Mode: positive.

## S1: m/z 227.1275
over 25%:
97.101 [C7H13+]	125.096 [C8H13O+]	189.112 [C9H17O4+]	227.128 [C12H19O4+ precursor]
5 to 25%:
55.055 [C4H7+]	67.055 [C5H7+]	79.054 [C6H7+]	81.070 [C6H9+]	83.086 [C6H11+]	90.977	107.086 [C8H11+]	109.101 [C8H13+]	135.080 [C9H11O+]	171.101 [C9H15O3+]
up to 5%:
52.013	69.070	91.035	93.070 [C7H9+]	133.822	143.106 [C8H15O2+]
ID: Composition C12H19O4+; not identified further. Estimated probability 0.99. Retention 224 s.

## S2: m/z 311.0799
over 25%:
108.044 [C6H6NO+]	156.011 [C6H6NO2S+ (piece *S(=O)(=O)c1ccc(N)cc1)]	156.077 [C6H10N3O2+ (piece *Nc1cc(OC)nc(OC)n1)]	311.080 [C12H15N4O4S+ precursor]
5 to 25%:
155.069	218.024 [C6H8N3O4S+ (piece *S(=O)(=O)Nc1cc(OC)nc(OC)n1)]	245.103 [C12H13N4O2+]
up to 5%:
62.953	68.050	84.009	92.050 [C6H6N+ (piece *c1ccc(N)cc1)]	154.061 [C6H8N3O2+ (piece *Nc1cc(OC)nc(OC)n1)]	173.059	204.812	229.286	230.080	236.033	238.940
ID: Neutral formula C12H14N4O4S ([M+H]+); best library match Sulfadimethoxine, SMILES COc1cc(NS(=O)(=O)c2ccc(N)cc2)nc(OC)n1. Regioisomers cannot be ruled out by MS2. Compound class: Benzene and substituted derivatives. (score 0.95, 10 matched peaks). Retention 240 s.

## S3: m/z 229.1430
over 25%:
67.055 [C5H7+]	109.101 [C8H13+]	229.143 [C12H21O4+ precursor]
5 to 25%:
57.034 [C3H5O+]	81.070 [C6H9+]	83.086 [C6H11+]	95.086 [C7H11+]	119.086 [C9H11+]	155.107 [C9H15O2+]	173.117 [C9H17O3+]
up to 5%:
55.055	59.050	71.049	91.054	93.070	102.058	110.105	111.081	137.096	183.797
ID: Likely formula C12H20O4 ([M+H]+, ion C12H21O4+). Estimated probability 0.96. Retention 254 s.

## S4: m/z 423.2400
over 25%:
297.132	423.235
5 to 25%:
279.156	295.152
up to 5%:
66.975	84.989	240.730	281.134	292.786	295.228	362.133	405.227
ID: Unknown. Retention 297 s.

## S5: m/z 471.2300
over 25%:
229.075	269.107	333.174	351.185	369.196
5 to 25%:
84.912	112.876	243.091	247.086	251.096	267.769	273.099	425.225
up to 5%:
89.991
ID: Unknown. Retention 306 s.

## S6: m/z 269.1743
over 25%:
57.034 [C3H5O+]	67.054 [C5H7+]	79.054 [C6H7+]	81.070 [C6H9+]	83.086 [C6H11+]	93.070 [C7H9+]	107.086 [C8H11+]	121.101 [C9H13+]	149.133 [C11H17+]	159.117 [C12H15+]	269.173 [C15H25O4+ precursor]
5 to 25%:
55.055 [C4H7+]	69.070 [C5H9+]	83.118	91.054 [C7H7+]	95.085 [C7H11+]	97.065 [C6H9O+]	109.065 [C7H9O+]	109.101 [C8H13+]	117.070 [C9H9+]	131.086 [C10H11+]	133.101 [C10H13+]	135.117 [C10H15+]	148.897	177.127 [C12H17O+]	195.137 [C12H19O2+]
ID: Composition C15H25O4+; not identified further. Estimated probability 1.00. Retention 331 s.

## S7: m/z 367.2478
over 25%:
71.086 [C5H11+]	125.096 [C8H13O+]	293.211 [C18H29O3+]	367.248 [C21H35O5+ precursor]
5 to 25%:
55.018 [C3H3O+]	55.055 [C4H7+]	57.034 [C3H5O+]	67.055 [C5H7+]	69.070 [C5H9+]	79.054 [C6H7+]	81.070 [C6H9+]	83.086 [C6H11+]	91.054 [C7H7+]	93.070 [C7H9+]	95.049 [C6H7O+]	95.085 [C7H11+]	97.101 [C7H13+]	99.080 [C6H11O+]	105.070 [C8H9+]	107.086 [C8H11+]	109.101 [C8H13+]	121.101 [C9H13+]	133.101 [C10H13+]	151.112 [C10H15O+]	177.128 [C12H17O+]	189.112 [C9H17O4+]	275.201 [C18H27O2+]	294.214
ID: Composition C21H35O5+; not identified further. Estimated probability 0.96. Retention 339 s.

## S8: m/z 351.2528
over 25%:
71.086 [C5H11+]	81.070 [C6H9+]	93.070 [C7H9+]	95.085 [C7H11+]	99.080 [C6H11O+]	107.085 [C8H11+]	121.101 [C9H13+]	135.117 [C10H15+]	179.143 [C12H19O+]
5 to 25%:
57.034 [C3H5O+]	67.055 [C5H7+]	69.070 [C5H9+]	79.054 [C6H7+]	83.086 [C6H11+]	91.054 [C7H7+]	97.065 [C6H9O+]	105.070 [C8H9+]	107.049 [C7H7O+]	109.101 [C8H13+]	119.085 [C9H11+]	133.101 [C10H13+]	147.117 [C11H15+]	149.132 [C11H17+]	151.112 [C10H15O+]	161.133 [C12H17+]	163.112 [C11H15O+]	277.216 [C18H29O2+]	351.253 [C21H35O4+ precursor]
ID: Composition C21H35O4+; not identified further. Estimated probability 1.00. Retention 351 s.

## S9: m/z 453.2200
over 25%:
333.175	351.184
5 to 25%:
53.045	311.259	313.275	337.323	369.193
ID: No annotation. Retention 363 s.

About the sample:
Species: Mus musculus
Instrument: Q Exactive
Sample metadata: extract: methanol-water (1:1); material: esophagus; method: reverse phase C18, positive ESI, Q Exactive
Title: ABX 3D Mouse Plates 1-16
Keywords: 3DMouse
